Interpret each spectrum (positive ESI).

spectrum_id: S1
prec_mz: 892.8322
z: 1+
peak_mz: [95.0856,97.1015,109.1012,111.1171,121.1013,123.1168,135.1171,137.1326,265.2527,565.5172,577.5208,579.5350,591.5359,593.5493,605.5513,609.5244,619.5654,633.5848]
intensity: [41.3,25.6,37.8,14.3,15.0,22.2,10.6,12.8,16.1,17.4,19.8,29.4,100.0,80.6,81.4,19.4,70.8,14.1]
triacylglycerol; TG 53:1; C56H106O6; [M+NH4]+. It comes off at 72.5 min.
Fragment ions: 95.0856 C7H11+ | 97.1015 C7H13+ | 109.1012 C8H13+ | 111.1171 C8H15+ | 121.1013 C9H13+ | 123.1168 C9H15+ | 135.1171 C10H15+ | 137.1326 C10H17+ | 265.2527 C18H33O+ | 565.5172 C36H69O4+ | 577.5208 C37H69O4+ | 579.5350 C37H71O4+ | 591.5359 C38H71O4+ | 593.5493 C38H73O4+ | 605.5513 C39H73O4+ | 619.5654 C40H75O4+ | 633.5848 C41H77O4+

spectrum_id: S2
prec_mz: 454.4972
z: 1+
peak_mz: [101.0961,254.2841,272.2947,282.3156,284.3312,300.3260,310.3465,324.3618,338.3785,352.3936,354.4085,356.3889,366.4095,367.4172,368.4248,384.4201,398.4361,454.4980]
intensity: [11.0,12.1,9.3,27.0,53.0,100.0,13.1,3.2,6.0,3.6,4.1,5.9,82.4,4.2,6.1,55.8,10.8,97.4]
The ion is C30H64NO+. Confidence 0.96. It comes off at 70.0 min.
Fragment ions: 101.0961 C6H13O+ | 254.2841 C17H36N+ | 272.2947 C17H38NO+ | 282.3156 C19H40N+ | 284.3312 C19H42N+ | 300.3260 C19H42NO+ | 310.3465 C21H44N+ | 338.3785 C23H48N+ | 354.4085 C24H52N+ | 356.3889 C23H50NO+ | 366.4095 C25H52N+ | 368.4248 C25H54N+ | 384.4201 C25H54NO+ | 398.4361 C26H56NO+ | 454.4980 C30H64NO+ (precursor)

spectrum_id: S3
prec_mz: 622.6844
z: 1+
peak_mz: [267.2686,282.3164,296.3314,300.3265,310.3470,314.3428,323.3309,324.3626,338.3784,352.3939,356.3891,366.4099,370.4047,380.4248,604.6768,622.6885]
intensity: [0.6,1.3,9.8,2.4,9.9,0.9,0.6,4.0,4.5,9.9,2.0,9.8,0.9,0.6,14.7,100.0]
C42H88NO+; most likely C42H87NO as [M+H]+. No structure assigned. Confidence 0.83. It comes off at 72.3 min.
Fragment ions: 267.2686 C18H35O+ | 282.3164 C19H40N+ | 296.3314 C20H42N+ | 300.3265 C19H42NO+ | 310.3470 C21H44N+ | 314.3428 C20H44NO+ | 323.3309 C22H43O+ | 324.3626 C22H46N+ | 338.3784 C23H48N+ | 352.3939 C24H50N+ | 356.3891 C23H50NO+ | 366.4099 C25H52N+ | 370.4047 C24H52NO+ | 604.6768 C42H86N+ | 622.6885 C42H88NO+ (precursor)

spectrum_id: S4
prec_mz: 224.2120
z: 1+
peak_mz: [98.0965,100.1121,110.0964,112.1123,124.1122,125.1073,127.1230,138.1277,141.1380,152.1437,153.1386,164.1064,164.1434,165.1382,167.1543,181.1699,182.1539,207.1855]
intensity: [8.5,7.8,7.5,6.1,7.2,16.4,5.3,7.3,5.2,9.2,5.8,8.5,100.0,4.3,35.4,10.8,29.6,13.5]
C13H26N3+; most likely C13H25N3 as [M+H]+. No structure assigned. Confidence 0.87. It comes off at 76.1 min.
Fragment ions: 98.0965 C6H12N+ | 100.1121 C6H14N+ | 110.0964 C7H12N+ | 112.1123 C7H14N+ | 124.1122 C8H14N+ | 125.1073 C7H13N2+ | 127.1230 C7H15N2+ | 138.1277 C9H16N+ | 141.1380 C8H17N2+ | 152.1437 C10H18N+ | 153.1386 C9H17N2+ | 164.1434 C11H18N+ | 165.1382 C10H17N2+ | 167.1543 C10H19N2+ | 181.1699 C11H21N2+ | 207.1855 C13H23N2+
Structure candidates for C13H25N3 [M+H]+, most likely first: CC(C)C1N2CC3(C)CN1CC(C)(C2)C3N 11% | none of these 89%

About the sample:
Organism: Homo sapiens
Instrument: LTQ Orbitrap Velos
Preparation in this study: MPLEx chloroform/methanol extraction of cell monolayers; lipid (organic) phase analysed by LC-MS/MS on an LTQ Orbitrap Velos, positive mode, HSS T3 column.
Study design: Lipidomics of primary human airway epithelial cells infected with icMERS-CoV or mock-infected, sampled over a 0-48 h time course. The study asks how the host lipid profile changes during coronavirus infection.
Treatment: mock infection
Time: 24 h
Method: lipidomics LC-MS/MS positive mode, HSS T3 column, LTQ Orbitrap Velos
Material: primary human airway epithelial cells
Title: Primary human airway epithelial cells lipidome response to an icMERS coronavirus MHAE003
